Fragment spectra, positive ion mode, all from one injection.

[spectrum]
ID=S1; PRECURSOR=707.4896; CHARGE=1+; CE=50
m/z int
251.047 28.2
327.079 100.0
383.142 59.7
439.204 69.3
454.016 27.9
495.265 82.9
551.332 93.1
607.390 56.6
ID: Unassigned. Eluted at 4.1 min.

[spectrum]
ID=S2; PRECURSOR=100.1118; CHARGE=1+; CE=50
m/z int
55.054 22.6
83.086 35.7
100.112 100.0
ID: Ion formula C6H14N+; adduct and structure open. Eluted at 4.1 min.
Peak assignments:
55.054 C4H7+ (C2H7N lost)
83.086 C6H11+ (NH3 lost)
100.112 C6H14N+ (precursor)

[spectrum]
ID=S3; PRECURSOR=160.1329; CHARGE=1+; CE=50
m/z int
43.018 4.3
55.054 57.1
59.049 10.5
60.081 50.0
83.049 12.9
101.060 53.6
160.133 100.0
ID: Ion formula C8H18NO2+; adduct and structure open. Eluted at 4.1 min.
Peak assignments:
43.018 C2H3O+ (C6H15NO lost)
55.054 C4H7+ (C4H11NO2 lost)
59.049 C3H7O+ (C5H11NO lost)
60.081 C3H10N+ (C5H8O2 lost)
83.049 C5H7O+ (C3H11NO lost)
101.060 C5H9O2+ (C3H9N lost)
160.133 C8H18NO2+ (precursor)

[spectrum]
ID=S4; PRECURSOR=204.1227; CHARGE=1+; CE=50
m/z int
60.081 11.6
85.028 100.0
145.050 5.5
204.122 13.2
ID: Ion formula C9H18NO4+; adduct and structure open. Likely class: Carboxylic acids and derivatives. Eluted at 4.1 min.
Peak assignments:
60.081 C3H10N+ (C6H8O4 lost)
85.028 C4H5O2+ (C5H13NO2 lost)
145.050 C6H9O4+ (C3H9N lost)
204.122 C9H18NO4+ (precursor)

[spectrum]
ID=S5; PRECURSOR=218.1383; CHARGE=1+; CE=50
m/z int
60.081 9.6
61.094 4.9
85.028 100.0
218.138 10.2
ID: Ion formula C10H20NO4+; adduct and structure open. Eluted at 4.1 min.
Peak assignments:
60.081 C3H10N+ (C7H10O4 lost)
85.028 C4H5O2+ (C6H15NO2 lost)
218.138 C10H20NO4+ (precursor)

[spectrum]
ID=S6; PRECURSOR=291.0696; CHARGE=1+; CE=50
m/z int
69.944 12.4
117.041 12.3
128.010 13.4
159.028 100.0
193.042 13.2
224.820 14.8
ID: Ion formula C10H12N4NaO5+; adduct and structure open. This ion alone may not settle the call. Eluted at 4.1 min.
Peak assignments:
159.028 C5H4N4NaO+ (C5H8O4 lost)

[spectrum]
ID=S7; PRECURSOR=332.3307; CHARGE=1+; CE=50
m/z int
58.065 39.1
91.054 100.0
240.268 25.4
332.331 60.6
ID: Benzyl-dimethyl-tetradecylammonium, CCCCCCCCCCCCCC[N+](C)(C)Cc1ccccc1 or a close isomer (C23H42N, [M]+). Eluted at 4.1 min.
Candidates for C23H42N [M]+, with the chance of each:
Benzyl-dimethyl-tetradecylammonium, CCCCCCCCCCCCCC[N+](C)(C)Cc1ccccc1, p=97%
none of these, p=3%
Peak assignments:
58.065 C3H8N+
91.054 C7H7+
240.268 C16H34N+ (C7H8 lost)
332.331 C23H42N+ (precursor)

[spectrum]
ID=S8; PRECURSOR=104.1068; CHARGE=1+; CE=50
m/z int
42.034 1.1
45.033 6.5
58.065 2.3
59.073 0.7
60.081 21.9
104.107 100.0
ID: Choline, C5H14NO, [M]+, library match (level 2). SMILES C[N+](C)(C)CCO. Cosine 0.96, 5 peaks. Eluted at 4.1 min.
Peak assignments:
45.033 C2H5O+ (C3H9N lost)
58.065 C3H8N+ dimethyliminium
60.081 C3H10N+ protonated trimethylamine
104.107 C5H14NO+ (precursor)

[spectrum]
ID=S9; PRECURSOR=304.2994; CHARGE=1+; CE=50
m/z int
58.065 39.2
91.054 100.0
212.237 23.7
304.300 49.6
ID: Benzododecinium, CCCCCCCCCCCC[N+](C)(C)Cc1ccccc1 or a close isomer (C21H38N, [M]+). Likely class: Benzene and substituted derivatives. Eluted at 4.1 min.
Candidates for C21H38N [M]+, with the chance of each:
Benzododecinium, CCCCCCCCCCCC[N+](C)(C)Cc1ccccc1, p=97%
none of these, p=3%
Peak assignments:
58.065 C3H8N+
91.054 C7H7+
212.237 C14H30N+ (C7H8 lost)
304.300 C21H38N+ (precursor)

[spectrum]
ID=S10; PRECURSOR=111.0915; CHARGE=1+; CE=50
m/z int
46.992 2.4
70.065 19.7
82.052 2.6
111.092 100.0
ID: Ion formula C6H11N2+; adduct and structure open. Eluted at 4.1 min.
Peak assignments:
70.065 C4H8N+ (C2H3N lost)
111.092 C6H11N2+ (precursor)

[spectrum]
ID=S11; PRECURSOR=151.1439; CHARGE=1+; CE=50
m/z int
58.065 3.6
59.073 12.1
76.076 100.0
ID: Ion formula C6H19N2O2+; adduct and structure open. Eluted at 4.1 min.
Peak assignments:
76.076 C3H10NO+ (C3H9NO lost)

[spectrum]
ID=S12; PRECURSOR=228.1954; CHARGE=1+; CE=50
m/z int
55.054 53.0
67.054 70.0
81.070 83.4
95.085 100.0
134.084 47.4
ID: Ion formula C13H26NO2+; adduct and structure open. Eluted at 4.1 min.
Peak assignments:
55.054 C4H7+ (C9H19NO2 lost)
67.054 C5H7+ (C8H19NO2 lost)
81.070 C6H9+ (C7H17NO2 lost)
95.085 C7H11+ (C6H15NO2 lost)

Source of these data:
Source: Homo sapiens (uninfected)
Instrument: Thermo Orbitrap Exploris 240
Treatment: vehicle (DMSO)
Health: uninfected
Time: 12 h
Material: red blood cells
This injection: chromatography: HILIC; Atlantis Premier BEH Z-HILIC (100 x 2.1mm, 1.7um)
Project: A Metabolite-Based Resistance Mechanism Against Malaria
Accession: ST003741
